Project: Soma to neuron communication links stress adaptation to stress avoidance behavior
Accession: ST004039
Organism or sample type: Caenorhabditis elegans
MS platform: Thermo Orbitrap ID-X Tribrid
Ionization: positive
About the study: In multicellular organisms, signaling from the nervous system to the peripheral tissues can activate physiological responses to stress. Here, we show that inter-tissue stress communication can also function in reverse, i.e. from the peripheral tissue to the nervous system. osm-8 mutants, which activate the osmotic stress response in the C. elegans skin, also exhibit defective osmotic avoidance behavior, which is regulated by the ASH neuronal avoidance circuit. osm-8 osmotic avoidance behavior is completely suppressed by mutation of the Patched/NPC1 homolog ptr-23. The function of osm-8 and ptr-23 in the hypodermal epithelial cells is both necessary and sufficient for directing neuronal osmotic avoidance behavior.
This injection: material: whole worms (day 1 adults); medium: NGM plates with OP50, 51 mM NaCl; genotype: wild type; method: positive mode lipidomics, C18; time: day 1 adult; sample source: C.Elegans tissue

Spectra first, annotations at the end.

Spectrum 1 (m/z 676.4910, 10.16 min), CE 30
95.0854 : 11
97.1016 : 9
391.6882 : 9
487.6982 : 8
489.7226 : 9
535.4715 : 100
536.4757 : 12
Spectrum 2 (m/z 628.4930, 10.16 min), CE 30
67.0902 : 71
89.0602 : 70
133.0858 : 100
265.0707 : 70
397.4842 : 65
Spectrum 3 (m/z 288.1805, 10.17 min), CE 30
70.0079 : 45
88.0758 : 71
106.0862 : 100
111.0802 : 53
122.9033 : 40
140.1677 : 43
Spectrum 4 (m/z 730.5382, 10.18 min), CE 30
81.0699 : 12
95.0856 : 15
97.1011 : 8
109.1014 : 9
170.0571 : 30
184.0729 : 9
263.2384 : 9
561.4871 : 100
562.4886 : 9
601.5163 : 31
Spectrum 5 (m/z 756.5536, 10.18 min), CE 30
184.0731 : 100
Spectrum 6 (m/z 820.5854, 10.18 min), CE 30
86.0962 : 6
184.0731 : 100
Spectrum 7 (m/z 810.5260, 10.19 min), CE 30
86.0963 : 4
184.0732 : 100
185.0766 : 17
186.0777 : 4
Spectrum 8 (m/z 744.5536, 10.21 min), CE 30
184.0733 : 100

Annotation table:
1 (676.4910): Fragments are those of a phosphatidylethanolamine. Mass fits PE 31:1, C36H70NO8P, as [M+H]+. Sum composition; the individual chains are not resolved.
Peak assignments: 535.4715: C34H63O4+ loss of C2H8NO4P; 97.1016: C7H13+; 95.0854: C7H11+
2 (628.4930): No annotation.
3 (288.1805): Composition C14H26NO5+; not identified further.
Peak assignments: 111.0802: C7H11O+ loss of C7H15NO4; 106.0862: C4H12NO2+ loss of C10H14O3; 88.0758: C4H10NO+
Chance of each structure for C14H25NO5 [M+H]+: O=C(O)CC1(CC(=O)N(CCO)CCO)CCCCC1, p=0.15; something else, p=0.85
4 (730.5382): Ion C40H77NO8P+, likely [M+H]+ of C40H76NO8P; structure open.
Peak assignments: 601.5163: C39H69O4+ loss of CH8NO4P; 561.4871: C36H65O4+ loss of C4H12NO4P; 184.0729: C5H15NO4P+; 170.0571: C4H13NO4P+; 109.1014: C8H13+; 97.1011: C7H13+; 95.0856: C7H11+; 81.0699: C6H9+
Chance of each structure for C40H76NO8P [M+H]+: PE-NMe2(18:2(9Z,12Z)/15:0), CCCCCC=CCC=CCCCCCCCC(=O)OCC(COP(=O)(O)OCCN(C)C)OC(=O)CCCCCCCCCCCCCC, p=0.29; PE-NMe2(15:0/18:2(9Z,12Z)), CCCCCC=CCC=CCCCCCCCC(=O)OC(COC(=O)CCCCCCCCCCCCCC)COP(=O)(O)OCCN(C)C, p=0.27; something else, p=0.44
5 (756.5536): Ion C42H79NO8P+, likely [M+H]+ of C42H78NO8P; structure open. Likely class: Glycerophospholipids.
Peak assignments: 184.0731: C5H15NO4P+
6 (820.5854): Composition C47H83NO8P+; not identified further. Likely class: Glycerophospholipids.
Peak assignments: 184.0731: C5H15NO4P+; 86.0962: C5H12N+
7 (810.5260): Composition C44H77NO10P+; not identified further.
Peak assignments: 184.0732: C5H15NO4P+
Chance of each structure: CCCCCCCCCCCCCCCC(=O)OCC(COP(=O)([O-])OCC[N+](C)(C)C)OC(=O)CCCC=CCC1C=CC(=O)C1=CC1OC1CCCCC as [M+H]+, p=0.10; CCCCCC(=O)C=CC=CCCCCCCCC(=O)OCC(COP(=O)(O)OCC[N+](C)(C)C)OC(=O)CCCCCCCCc1oc(CCC)c(C)c1C as [M+H]+, p=0.09; CCC=CCC(O)C=CC=CCCCCCCCC(=O)OC(COC(=O)CCCCCCCCc1oc(CCC)c(C)c1C)COP(=O)(O)OCC[N+](C)(C)C as [M+H]+, p=0.07; CCC=CCC=CC=CC(O)CCCCCCCC(=O)OC(COC(=O)CCCCCCCCc1oc(CCC)c(C)c1C)COP(=O)(O)OCC[N+](C)(C)C as [M+H]+, p=0.07; CCCCCC=CC=CC(=O)CCCCCCCC(=O)OCC(COP(=O)(O)OCC[N+](C)(C)C)OC(=O)CCCCCCCCc1oc(CCC)c(C)c1C as [M+H]+, p=0.07; something else, p=0.60
8 (744.5536): Ion C41H79NO8P+, likely [M+H]+ of C41H78NO8P; structure open.
Peak assignments: 184.0733: C5H15NO4P+
